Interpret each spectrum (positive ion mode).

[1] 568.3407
568.3404, 0.56 = C30H51NO7P+ (precursor); 566.7963, 0.05; 566.3123, 0.10; 552.2721, 0.09; 507.1259, 0.06; 506.7063, 0.05; 498.1496, 0.05; 490.7283, 0.05; 488.1337, 0.05; 478.3034, 0.05; 476.1952, 0.05; 457.3375, 0.05; 449.1791, 0.05; 441.5267, 0.05; 437.7281, 0.06; 385.2773, 0.19 = C28H35N+•; 351.1088, 0.05; 337.2696, 0.05; 313.2760, 0.09 = C19H37O3+; 277.1834, 0.05; 258.2513, 0.05; 228.9768, 0.05; 227.1808, 0.05 = C17H23+; 199.1484, 0.07 = C15H19+; 195.1271, 0.05; 189.0320, 0.05 = C7H10O4P+; 184.0742, 1.00 = C5H15NO4P+; 173.0185, 0.05; 166.0338, 0.05; 156.0822, 0.05 = C11H10N+; 142.0210, 0.06; 140.0138, 0.05; 129.0544, 0.06 = C6H9O3+; 125.0247, 0.06; 107.0478, 0.06; 104.1059, 0.04
Result: Level 3: LPC 22:6 | C30H50NO7P | [M+H]+. The chain is known only by its carbons and double bonds. tR 414 s.

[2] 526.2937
526.2936, 1.00 = C27H45NO7P+ (precursor); 524.2758, 0.11; 523.3491, 0.02; 523.2558, 0.02; 510.2899, 0.02; 509.2846, 0.05; 508.2861, 0.15; 483.2591, 0.02; 482.2472, 0.02; 481.2360, 0.10 = C25H38O7P+ (loss of C2H7N); 465.2461, 0.02; 386.2752, 0.10; 385.2741, 0.43 = C25H37O3+; 385.2308, 0.02; 355.2854, 0.02 = C21H39O4+; 354.2781, 0.04; 311.2399, 0.03; 216.0673, 0.04; 173.0190, 0.02; 142.0268, 0.02 = C2H9NO4P+; 95.0859, 0.02 = C7H11+; 91.0534, 0.02
Result: LPE 22:6, C27H44NO7P, [M+H]+; lysophosphatidylethanolamine by its class-specific fragments. Double-bond position and branching are not determined. tR 415 s.

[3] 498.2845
498.2783, 0.08 = C22H45NO9P+ (precursor); 484.2816, 0.22; 441.2411, 0.04; 361.2771, 0.55; 330.2775, 0.08; 314.2786, 0.21; 313.2748, 1.00 = C19H37O3+; 287.2389, 0.09 = C20H31O+; 216.0620, 0.07; 203.1813, 0.04; 185.1359, 0.06; 159.1172, 0.04 = C12H15+; 145.1020, 0.04 = C11H13+; 104.1030, 0.04
Result: The ion is C22H45NO9P+. (p = 0.98). tR 415 s.

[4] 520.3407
520.3405, 1.00 = C26H51NO7P+ (precursor); 502.3297, 0.03 = C26H49NO6P+ (loss of H2O); 185.0775, 0.03; 184.0740, 0.47 = C5H15NO4P+; 124.9995, 0.05 = C2H6O4P+; 104.1073, 0.15 = C5H14NO+
Result: [M+H]+ of LPC 18:2, C26H50NO7P (rule-based lipid annotation). tR 416 s.

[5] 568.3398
568.3408, 1.00 = C30H51NO7P+ (precursor); 566.3212, 0.09; 550.3289, 0.04 = C30H49NO6P+ (loss of H2O); 507.2477, 0.07; 185.0759, 0.05; 184.0742, 0.76 = C5H15NO4P+; 124.9992, 0.07 = C2H6O4P+; 104.1072, 0.29 = C5H14NO+; 86.0963, 0.05 = C5H12N+
Result: Lipid: LPC 22:6 (C30H50NO7P, [M+H]+). tR 418 s.

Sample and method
Species: Mus musculus
Mass spectrometer: maXis
Preparation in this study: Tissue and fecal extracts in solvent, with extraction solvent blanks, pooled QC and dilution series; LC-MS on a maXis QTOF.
Sample metadata: treatment: control with PIC; material: fetal intestine
Data set: CalTech murine model autism study
Repository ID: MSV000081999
